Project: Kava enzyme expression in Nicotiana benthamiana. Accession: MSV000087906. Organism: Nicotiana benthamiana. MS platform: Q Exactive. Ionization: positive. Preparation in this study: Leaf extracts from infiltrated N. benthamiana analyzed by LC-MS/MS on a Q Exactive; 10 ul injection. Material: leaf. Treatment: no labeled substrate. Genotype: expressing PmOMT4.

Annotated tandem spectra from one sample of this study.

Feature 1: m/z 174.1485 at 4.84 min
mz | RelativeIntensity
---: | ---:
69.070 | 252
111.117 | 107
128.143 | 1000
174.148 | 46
Likely formula C9H19NO2 ([M+H]+, ion C9H20NO2+). Class: Carboxylic acids and derivatives.
Peak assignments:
  69.070 = C5H9+ loss of C4H11NO2
  111.117 = C8H15+ loss of CH5NO2
  128.143 = C8H18N+ loss of CH2O2
  174.148 = precursor
Chance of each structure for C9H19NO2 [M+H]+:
  2-Amino-7-methyloctanoic acid, CC(C)CCCCC(N)C(=O)O 0.07
  2-Aminononanoic acid, CCCCCCCC(N)C(=O)O 0.06
  something else 0.87

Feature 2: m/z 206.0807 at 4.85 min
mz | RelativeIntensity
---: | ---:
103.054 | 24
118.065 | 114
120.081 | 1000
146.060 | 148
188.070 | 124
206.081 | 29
The ion is C11H12NO3+. Possibly formed in the source.
Peak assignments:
  118.065 = C8H8N+ loss of C3H4O3
  120.081 = C8H10N+ loss of C3H2O3
  146.060 = C9H8NO+ loss of C2H4O2
  188.070 = C11H10NO2+ loss of H2O
  206.081 = precursor

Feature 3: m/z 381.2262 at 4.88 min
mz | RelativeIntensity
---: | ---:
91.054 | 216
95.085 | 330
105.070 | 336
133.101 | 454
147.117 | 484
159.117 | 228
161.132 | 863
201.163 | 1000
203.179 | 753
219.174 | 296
The ion is C21H33O6+.
Peak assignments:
  91.054 = C7H7+
  95.085 = C7H11+
  105.070 = C8H9+
  133.101 = C10H13+
  147.117 = C11H15+
  159.117 = C12H15+
  161.132 = C12H17+
  201.163 = C15H21+ loss of C6H12O6
  203.179 = C15H23+ loss of C6H10O6
  219.174 = C15H23O+ loss of C6H10O5

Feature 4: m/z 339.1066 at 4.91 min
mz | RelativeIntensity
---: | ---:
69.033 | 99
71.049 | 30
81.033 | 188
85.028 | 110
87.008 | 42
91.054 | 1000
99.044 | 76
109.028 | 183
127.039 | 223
The ion is C16H19O8+.
Peak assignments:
  69.033 = C4H5O+
  81.033 = C5H5O+
  85.028 = C4H5O2+
  87.008 = C3H3O3+
  91.054 = C7H7+
  99.044 = C5H7O2+
  109.028 = C6H5O2+
  127.039 = C6H7O3+

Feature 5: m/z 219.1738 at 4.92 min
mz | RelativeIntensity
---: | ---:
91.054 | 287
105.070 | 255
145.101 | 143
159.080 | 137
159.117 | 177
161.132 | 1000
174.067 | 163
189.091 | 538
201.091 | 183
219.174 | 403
The ion is C15H23O+.
Peak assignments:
  91.054 = C7H7+ loss of C8H16O
  105.070 = C8H9+ loss of C7H14O
  145.101 = C11H13+ loss of C4H10O
  159.117 = C12H15+ loss of C3H8O
  161.132 = C12H17+ loss of C3H6O
  219.174 = precursor

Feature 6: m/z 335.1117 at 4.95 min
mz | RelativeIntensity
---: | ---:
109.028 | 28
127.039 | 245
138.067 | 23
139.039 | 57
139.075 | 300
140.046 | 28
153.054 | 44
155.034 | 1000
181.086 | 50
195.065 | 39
The ion is C17H19O7+.
Peak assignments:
  127.039 = C6H7O3+
  139.039 = C7H7O3+ loss of C10H12O4
  139.075 = C8H11O2+ loss of C9H8O5
  153.054 = C8H9O3+ loss of C9H10O4
  155.034 = C7H7O4+ loss of C10H12O3
  181.086 = C10H13O3+ loss of C7H6O4

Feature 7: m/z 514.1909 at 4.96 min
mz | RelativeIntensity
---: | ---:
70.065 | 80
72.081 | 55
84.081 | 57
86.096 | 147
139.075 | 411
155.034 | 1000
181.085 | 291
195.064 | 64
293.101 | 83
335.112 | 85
Likely formula C23H28O12 ([M+NH4]+, ion C23H32NO12+).
Peak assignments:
  139.075 = C8H11O2+
  155.034 = C7H7O4+
  181.085 = C10H13O3+
  195.064 = C10H11O4+
  293.101 = C15H17O6+
  335.112 = C17H19O7+ loss of C6H13NO5

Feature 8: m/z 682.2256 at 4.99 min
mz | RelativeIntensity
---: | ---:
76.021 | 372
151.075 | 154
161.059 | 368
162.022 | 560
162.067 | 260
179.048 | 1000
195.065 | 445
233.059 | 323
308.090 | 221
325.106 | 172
The ion is C30H40N3O13S+. Class: Carboxylic acids and derivatives.
Peak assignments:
  76.021 = C2H6NS+
  151.075 = C9H11O2+
  161.059 = C10H9O2+
  162.022 = C5H8NO3S+
  162.067 = C10H10O2+•
  195.065 = C10H11O4+

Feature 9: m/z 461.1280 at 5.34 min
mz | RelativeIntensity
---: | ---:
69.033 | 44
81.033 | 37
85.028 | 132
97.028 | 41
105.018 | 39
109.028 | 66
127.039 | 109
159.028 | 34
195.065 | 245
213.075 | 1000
The ion is C19H25O13+. Class: Organooxygen compounds.
Peak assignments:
  69.033 = C4H5O+
  85.028 = C4H5O2+
  97.028 = C5H5O2+
  109.028 = C6H5O2+
  127.039 = C6H7O3+
  195.065 = C10H11O4+
  213.075 = C10H13O5+

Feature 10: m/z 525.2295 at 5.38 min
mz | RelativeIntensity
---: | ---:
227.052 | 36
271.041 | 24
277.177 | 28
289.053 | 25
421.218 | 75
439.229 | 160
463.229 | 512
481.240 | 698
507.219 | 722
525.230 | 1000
Likely formula C24H38O11 ([M+Na]+, ion C24H38NaO11+).
Peak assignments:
  227.052 = C8H12NaO6+
  421.218 = C21H34NaO7+ loss of C3H4O4
  439.229 = C21H36NaO8+ loss of C3H2O3
  463.229 = C23H36NaO8+ loss of CH2O3
  481.240 = C23H38NaO9+ loss of CO2
  507.219 = C24H36NaO10+ loss of H2O
  525.230 = precursor

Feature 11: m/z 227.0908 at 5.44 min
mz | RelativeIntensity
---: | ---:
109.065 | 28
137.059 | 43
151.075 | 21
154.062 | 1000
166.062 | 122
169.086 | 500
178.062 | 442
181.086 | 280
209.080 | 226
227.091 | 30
Likely formula C11H14O5 ([M+H]+, ion C11H15O5+).
Peak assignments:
  137.059 = C8H9O2+ loss of C3H6O3
  154.062 = C8H10O3+•
  166.062 = C9H10O3+•
  169.086 = C9H13O3+ loss of C2H2O2
  178.062 = C10H10O3+•
  181.086 = C10H13O3+ loss of CH2O2
  209.080 = C11H13O4+ loss of H2O
  227.091 = precursor
Chance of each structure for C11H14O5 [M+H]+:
  2-hydroxy-1-(3,4,5-trimethoxyphenyl)ethanone, COc1cc(C(=O)CO)cc(OC)c1OC 0.33
  COc1cc(C(=O)CO)c(C)c(O)c1OC 0.03
  something else 0.64

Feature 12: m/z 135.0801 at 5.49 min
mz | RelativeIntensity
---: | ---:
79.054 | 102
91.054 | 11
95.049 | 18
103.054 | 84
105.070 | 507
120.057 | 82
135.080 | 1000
The ion is C9H11O+.
Peak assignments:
  79.054 = C6H7+ loss of C3H4O
  103.054 = C8H7+ loss of CH4O
  105.070 = C8H9+ loss of CH2O
  120.057 = C8H8O+•
  135.080 = precursor

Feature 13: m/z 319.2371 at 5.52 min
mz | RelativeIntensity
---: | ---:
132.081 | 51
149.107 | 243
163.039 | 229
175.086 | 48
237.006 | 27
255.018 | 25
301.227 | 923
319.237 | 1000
Likely formula C19H30N2O2 ([M+H]+, ion C19H31N2O2+). Class: Pyridines and derivatives.
Peak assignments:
  132.081 = C9H10N+ loss of C10H21NO2
  149.107 = C9H13N2+ loss of C10H18O2
  175.086 = C10H11N2O+ loss of C9H20O
  301.227 = C19H29N2O+ loss of H2O
  319.237 = precursor

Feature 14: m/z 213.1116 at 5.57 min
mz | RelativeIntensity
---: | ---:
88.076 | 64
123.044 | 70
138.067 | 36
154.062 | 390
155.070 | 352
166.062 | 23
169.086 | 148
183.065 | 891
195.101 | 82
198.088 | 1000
Likely formula C11H16O4 ([M+H]+, ion C11H17O4+).
Peak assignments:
  123.044 = C7H7O2+ loss of C4H10O2
  154.062 = C8H10O3+•
  155.070 = C8H11O3+ loss of C3H6O
  169.086 = C9H13O3+ loss of C2H4O
  183.065 = C9H11O4+ loss of C2H6
  195.101 = C11H15O3+ loss of H2O
  198.088 = C10H14O4+•
Chance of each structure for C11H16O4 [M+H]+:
  2,3,4,5-tetramethoxytoluene, COc1cc(C)c(OC)c(OC)c1OC 0.11
  1-(3,4,5-trimethoxyphenyl)ethanol, COc1cc(C(C)O)cc(OC)c1OC 0.04
  something else 0.85

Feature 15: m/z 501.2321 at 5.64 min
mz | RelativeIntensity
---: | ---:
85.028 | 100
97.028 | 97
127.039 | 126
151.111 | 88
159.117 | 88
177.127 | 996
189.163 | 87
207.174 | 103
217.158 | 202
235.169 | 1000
The ion is C24H37O11+.
Peak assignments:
  85.028 = C4H5O2+
  97.028 = C5H5O2+
  127.039 = C6H7O3+
  151.111 = C10H15O+
  159.117 = C12H15+
  177.127 = C12H17O+
  189.163 = C14H21+
  207.174 = C14H23O+
  217.158 = C15H21O+
  235.169 = C15H23O2+

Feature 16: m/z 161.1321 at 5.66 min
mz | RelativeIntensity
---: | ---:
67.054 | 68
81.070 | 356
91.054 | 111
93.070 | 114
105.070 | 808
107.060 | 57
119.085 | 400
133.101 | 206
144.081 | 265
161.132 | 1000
The ion is C12H17+.
Peak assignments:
  67.054 = C5H7+ loss of C7H10
  81.070 = C6H9+ loss of C6H8
  91.054 = C7H7+ loss of C5H10
  93.070 = C7H9+ loss of C5H8
  105.070 = C8H9+ loss of C4H8
  119.085 = C9H11+ loss of C3H6
  133.101 = C10H13+ loss of C2H4
  161.132 = precursor

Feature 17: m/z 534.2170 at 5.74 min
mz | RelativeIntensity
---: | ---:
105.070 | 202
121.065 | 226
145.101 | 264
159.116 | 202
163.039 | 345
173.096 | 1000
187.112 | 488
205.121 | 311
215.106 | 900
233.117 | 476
The ion is C23H36NO13+.
Peak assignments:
  105.070 = C8H9+
  121.065 = C8H9O+
  145.101 = C11H13+
  159.116 = C12H15+
  163.039 = C9H7O3+
  173.096 = C12H13O+
  187.112 = C13H15O+
  205.121 = C13H17O2+
  215.106 = C14H15O2+
  233.117 = C14H17O3+

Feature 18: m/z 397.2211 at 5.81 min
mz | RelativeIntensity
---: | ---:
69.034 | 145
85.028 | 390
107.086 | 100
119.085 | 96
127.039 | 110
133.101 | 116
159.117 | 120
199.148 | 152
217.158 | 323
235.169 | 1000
Likely formula C21H32O7 ([M+H]+, ion C21H33O7+).
Peak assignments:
  69.034 = C4H5O+
  85.028 = C4H5O2+
  107.086 = C8H11+
  119.085 = C9H11+
  127.039 = C6H7O3+
  133.101 = C10H13+
  159.117 = C12H15+
  199.148 = C15H19+ loss of C6H14O7
  217.158 = C15H21O+ loss of C6H12O6
  235.169 = C15H23O2+ loss of C6H10O5

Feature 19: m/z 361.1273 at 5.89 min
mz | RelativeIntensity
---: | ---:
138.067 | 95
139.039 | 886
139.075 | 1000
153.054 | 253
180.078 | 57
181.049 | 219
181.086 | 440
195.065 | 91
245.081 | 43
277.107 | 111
Likely formula C19H20O7 ([M+H]+, ion C19H21O7+).
Peak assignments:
  139.039 = C7H7O3+
  139.075 = C8H11O2+
  153.054 = C8H9O3+
  181.049 = C9H9O4+ loss of C10H12O3
  181.086 = C10H13O3+ loss of C9H8O4
  195.065 = C10H11O4+ loss of C9H10O3
  245.081 = C14H13O4+ loss of C5H8O3
  277.107 = C15H17O5+ loss of C4H4O2

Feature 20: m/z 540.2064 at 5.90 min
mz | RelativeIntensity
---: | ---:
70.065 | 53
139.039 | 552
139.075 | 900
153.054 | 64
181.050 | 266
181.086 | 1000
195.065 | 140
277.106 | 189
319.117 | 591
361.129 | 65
Likely formula C25H30O12 ([M+NH4]+, ion C25H34NO12+).
Peak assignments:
  139.039 = C7H7O3+
  139.075 = C8H11O2+
  153.054 = C8H9O3+
  181.050 = C9H9O4+
  181.086 = C10H13O3+
  195.065 = C10H11O4+
  277.106 = C15H17O5+
  319.117 = C17H19O6+

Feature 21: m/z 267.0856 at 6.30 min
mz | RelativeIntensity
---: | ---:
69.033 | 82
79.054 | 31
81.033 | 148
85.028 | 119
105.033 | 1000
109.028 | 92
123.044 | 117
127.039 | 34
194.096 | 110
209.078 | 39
The ion is C13H15O6+. Class: Benzene and substituted derivatives.
Peak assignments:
  69.033 = C4H5O+ loss of C9H10O5
  81.033 = C5H5O+ loss of C8H10O5
  85.028 = C4H5O2+ loss of C9H10O4
  105.033 = C7H5O+ loss of C6H10O5
  109.028 = C6H5O2+ loss of C7H10O4
  123.044 = C7H7O2+ loss of C6H8O4
Chance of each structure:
  vacciniin, O=C(OCC1OC(O)C(O)C(O)C1O)c1ccccc1 as [M+H-H2O]+ 0.42
  O=C(OC1C(CO)OC(O)C(O)C1O)c1ccccc1 as [M+H-H2O]+ 0.04
  O=C(OC1C(O)C2COC(O2)C1O)c1ccccc1 as [M+H]+ 0.03
  O=C(OC1C2OCC(O2)C(O)C1O)c1ccccc1 as [M+H]+ 0.03
  O=C(OC1C2COC(O2)C(O)C1O)c1ccccc1 as [M+H]+ 0.03
  something else 0.45

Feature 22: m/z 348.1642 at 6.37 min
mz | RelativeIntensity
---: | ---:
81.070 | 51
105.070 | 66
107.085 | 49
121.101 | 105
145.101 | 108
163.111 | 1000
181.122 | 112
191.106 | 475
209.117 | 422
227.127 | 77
Likely formula C15H22O8 ([M+NH4]+, ion C15H26NO8+).
Peak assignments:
  81.070 = C6H9+
  105.070 = C8H9+
  107.085 = C8H11+
  121.101 = C9H13+
  145.101 = C11H13+
  163.111 = C11H15O+ loss of C4H11NO7
  181.122 = C11H17O2+ loss of C4H9NO6
  191.106 = C12H15O2+ loss of C3H11NO6
  209.117 = C12H17O3+ loss of C3H9NO5
  227.127 = C12H19O4+ loss of C3H7NO4

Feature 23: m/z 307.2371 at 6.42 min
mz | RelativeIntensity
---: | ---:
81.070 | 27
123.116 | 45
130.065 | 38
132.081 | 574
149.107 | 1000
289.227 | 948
Likely formula C18H30N2O2 ([M+H]+, ion C18H31N2O2+). Class: Pyridines and derivatives.
Peak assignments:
  123.116 = C9H15+ loss of C9H16N2O2
  132.081 = C9H10N+ loss of C9H21NO2
  149.107 = C9H13N2+ loss of C9H18O2
  289.227 = C18H29N2O+ loss of H2O
Chance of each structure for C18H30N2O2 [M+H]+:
  CC(C)CCCCCC(=O)NCCCC(O)c1cccnc1 (in silico) 0.16
  CCCCCCCCC(=O)NCCCC(O)c1cccnc1 (in silico) 0.03
  something else 0.81

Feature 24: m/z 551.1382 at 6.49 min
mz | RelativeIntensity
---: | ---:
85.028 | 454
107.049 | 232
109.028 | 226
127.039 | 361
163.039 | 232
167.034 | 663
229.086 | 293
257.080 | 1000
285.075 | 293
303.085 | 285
Likely formula C25H26O14 ([M+H]+, ion C25H27O14+). Class: Flavonoids.
Peak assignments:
  85.028 = C4H5O2+
  107.049 = C7H7O+
  109.028 = C6H5O2+
  127.039 = C6H7O3+
  163.039 = C9H7O3+
  167.034 = C8H7O4+
  229.086 = C14H13O3+
  257.080 = C15H13O4+
  285.075 = C16H13O5+
  303.085 = C16H15O6+
Chance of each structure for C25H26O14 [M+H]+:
  COc1cc(O)c2c(c1)OC(c1ccc(O)cc1)C(OC1OC(COC(=O)CC(=O)O)C(O)C(O)C1O)C2=O (in silico) 0.10
  something else 0.90

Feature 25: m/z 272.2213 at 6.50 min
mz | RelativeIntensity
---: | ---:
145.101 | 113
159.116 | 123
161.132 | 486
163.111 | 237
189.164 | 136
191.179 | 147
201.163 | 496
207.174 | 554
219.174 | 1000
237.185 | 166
Likely formula C15H26O3 ([M+NH4]+, ion C15H30NO3+).
Peak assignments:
  145.101 = C11H13+ loss of C4H17NO3
  159.116 = C12H15+ loss of C3H15NO3
  161.132 = C12H17+ loss of C3H13NO3
  189.164 = C14H21+ loss of CH9NO3
  191.179 = C14H23+ loss of CH7NO3
  201.163 = C15H21+ loss of H9NO3
  207.174 = C14H23O+ loss of CH7NO2
  219.174 = C15H23O+ loss of 2 H2O + NH3
  237.185 = C15H25O2+ loss of H2O + NH3

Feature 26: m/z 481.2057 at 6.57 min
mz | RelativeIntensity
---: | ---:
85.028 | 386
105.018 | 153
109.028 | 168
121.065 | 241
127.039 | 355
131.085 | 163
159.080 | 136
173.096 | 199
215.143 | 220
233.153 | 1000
The ion is C24H33O10+. Class: Prenol lipids.
Peak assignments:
  85.028 = C4H5O2+
  105.018 = C3H5O4+
  109.028 = C6H5O2+
  121.065 = C8H9O+
  127.039 = C6H7O3+
  131.085 = C10H11+
  159.080 = C11H11O+
  173.096 = C12H13O+
  215.143 = C15H19O+
  233.153 = C15H21O2+

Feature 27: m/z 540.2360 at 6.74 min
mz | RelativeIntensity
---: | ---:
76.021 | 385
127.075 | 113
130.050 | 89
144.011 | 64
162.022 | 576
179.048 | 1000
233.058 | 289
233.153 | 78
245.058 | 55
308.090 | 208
Likely formula C25H37N3O8S ([M+H]+, ion C25H38N3O8S+). Class: Carboxylic acids and derivatives.
Peak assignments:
  76.021 = C2H6NS+
  127.075 = C7H11O2+
  130.050 = C5H8NO3+
  144.011 = C5H6NO2S+
  162.022 = C5H8NO3S+
  233.153 = C15H21O2+
  308.090 = C10H18N3O6S+

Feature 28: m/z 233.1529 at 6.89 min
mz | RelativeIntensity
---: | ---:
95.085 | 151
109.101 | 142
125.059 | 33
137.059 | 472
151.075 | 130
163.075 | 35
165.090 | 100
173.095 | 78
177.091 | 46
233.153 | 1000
Likely formula C15H20O2 ([M+H]+, ion C15H21O2+).
Peak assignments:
  95.085 = C7H11+ loss of C8H10O2
  109.101 = C8H13+ loss of C7H8O2
  125.059 = C7H9O2+ loss of C8H12
  137.059 = C8H9O2+ loss of C7H12
  151.075 = C9H11O2+ loss of C6H10
  163.075 = C10H11O2+ loss of C5H10
  165.090 = C10H13O2+ loss of C5H8
  173.095 = C12H13O+ loss of C3H8O
  177.091 = C11H13O2+ loss of C4H8
  233.153 = precursor

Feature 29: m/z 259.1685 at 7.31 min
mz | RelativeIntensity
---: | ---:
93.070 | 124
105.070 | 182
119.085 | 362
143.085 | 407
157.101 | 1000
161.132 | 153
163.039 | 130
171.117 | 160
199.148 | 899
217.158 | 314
The ion is C17H23O2+. Class: Prenol lipids.
Peak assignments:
  93.070 = C7H9+ loss of C10H14O2
  105.070 = C8H9+ loss of C9H14O2
  119.085 = C9H11+ loss of C8H12O2
  143.085 = C11H11+ loss of C6H12O2
  157.101 = C12H13+ loss of C5H10O2
  161.132 = C12H17+ loss of C5H6O2
  171.117 = C13H15+ loss of C4H8O2
  199.148 = C15H19+ loss of C2H4O2
  217.158 = C15H21O+ loss of C2H2O

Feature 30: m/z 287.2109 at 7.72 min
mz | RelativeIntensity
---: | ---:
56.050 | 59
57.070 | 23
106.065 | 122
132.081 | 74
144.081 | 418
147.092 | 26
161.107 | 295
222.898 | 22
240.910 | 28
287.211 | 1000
Likely formula C18H26N2O ([M+H]+, ion C18H27N2O+). Class: Pyridines and derivatives.
Peak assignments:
  56.050 = C3H6N+
  57.070 = C4H9+
  106.065 = C7H8N+ loss of C11H19NO
  132.081 = C9H10N+ loss of C9H17NO
  144.081 = C10H10N+ loss of C8H17NO
  147.092 = C9H11N2+ loss of C9H16O
  161.107 = C10H13N2+ loss of C8H14O
  287.211 = precursor
Chance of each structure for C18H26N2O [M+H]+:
  CCCCCCCC(=O)N1CC=CCC1c1cccnc1 0.48
  something else 0.52

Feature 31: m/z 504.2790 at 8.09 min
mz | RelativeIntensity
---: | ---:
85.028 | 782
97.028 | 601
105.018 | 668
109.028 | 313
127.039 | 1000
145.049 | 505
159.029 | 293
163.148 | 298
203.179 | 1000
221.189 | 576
Likely formula C24H38O10 ([M+NH4]+, ion C24H42NO10+).
Peak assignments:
  85.028 = C4H5O2+
  97.028 = C5H5O2+
  105.018 = C3H5O4+
  109.028 = C6H5O2+
  127.039 = C6H7O3+
  145.049 = C6H9O4+
  159.029 = C6H7O5+
  163.148 = C12H19+
  203.179 = C15H23+
  221.189 = C15H25O+

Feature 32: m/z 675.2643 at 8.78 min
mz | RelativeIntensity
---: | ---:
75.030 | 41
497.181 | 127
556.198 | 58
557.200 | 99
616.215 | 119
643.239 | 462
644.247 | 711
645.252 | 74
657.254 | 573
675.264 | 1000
Level 4: C32H39FN4O11 | [M+H]+.
Peak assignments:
  556.198 = C29H31FNO9+ loss of C3H9N3O2
  557.200 = C29H33O11+ loss of C3H7FN4
  616.215 = C29H33FN4O10+•
  643.239 = C31H36FN4O10+ loss of CH4O
  644.247 = C31H37FN4O10+•
  657.254 = C32H38FN4O10+ loss of H2O
  675.264 = precursor

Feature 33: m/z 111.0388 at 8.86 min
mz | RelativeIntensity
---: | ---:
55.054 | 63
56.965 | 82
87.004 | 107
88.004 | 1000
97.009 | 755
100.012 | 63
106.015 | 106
No confident match or formula.

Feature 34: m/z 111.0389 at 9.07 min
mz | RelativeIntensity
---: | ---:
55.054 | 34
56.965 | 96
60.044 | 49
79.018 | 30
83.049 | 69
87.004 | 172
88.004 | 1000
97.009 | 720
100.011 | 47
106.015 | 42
Unassigned.

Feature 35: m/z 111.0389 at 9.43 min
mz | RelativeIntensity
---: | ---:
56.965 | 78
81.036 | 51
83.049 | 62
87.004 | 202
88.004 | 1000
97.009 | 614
Not annotated.

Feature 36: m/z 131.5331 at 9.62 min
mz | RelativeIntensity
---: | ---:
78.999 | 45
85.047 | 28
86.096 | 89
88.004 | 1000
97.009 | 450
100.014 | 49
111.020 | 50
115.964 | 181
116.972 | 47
Not annotated.

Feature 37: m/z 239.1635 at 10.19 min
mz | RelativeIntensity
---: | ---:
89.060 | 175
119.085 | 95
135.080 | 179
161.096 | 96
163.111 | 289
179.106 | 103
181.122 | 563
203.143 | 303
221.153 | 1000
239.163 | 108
Likely formula C14H22O3 ([M+H]+, ion C14H23O3+).
Peak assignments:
  119.085 = C9H11+ loss of C5H12O3
  135.080 = C9H11O+ loss of C5H12O2
  161.096 = C11H13O+ loss of C3H10O2
  163.111 = C11H15O+ loss of C3H8O2
  179.106 = C11H15O2+ loss of C3H8O
  181.122 = C11H17O2+ loss of C3H6O
  203.143 = C14H19O+ loss of 2 H2O
  221.153 = C14H21O2+ loss of H2O
  239.163 = precursor

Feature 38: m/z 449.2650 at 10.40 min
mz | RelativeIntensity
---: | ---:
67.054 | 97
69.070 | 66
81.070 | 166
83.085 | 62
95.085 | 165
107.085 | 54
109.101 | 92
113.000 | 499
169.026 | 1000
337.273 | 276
Likely formula C22H41O7P ([M+H]+, ion C22H42O7P+). Class: Glycerophospholipids.
Peak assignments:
  67.054 = C5H7+
  69.070 = C5H9+
  81.070 = C6H9+
  83.085 = C6H11+
  95.085 = C7H11+
  107.085 = C8H11+
  109.101 = C8H13+
  113.000 = CH6O4P+
  169.026 = C4H10O5P+
  337.273 = C21H37O3+ loss of CH5O4P
Chance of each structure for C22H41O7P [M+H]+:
  CCCCCC=CCC=CCCCCCCCC(=O)OCC(O)COP(=O)(O)OC 0.44
  CCCCCC=CCC=CCCCCCCCC(=O)OC(CO)COP(=O)(O)OC (in silico) 0.05
  something else 0.51
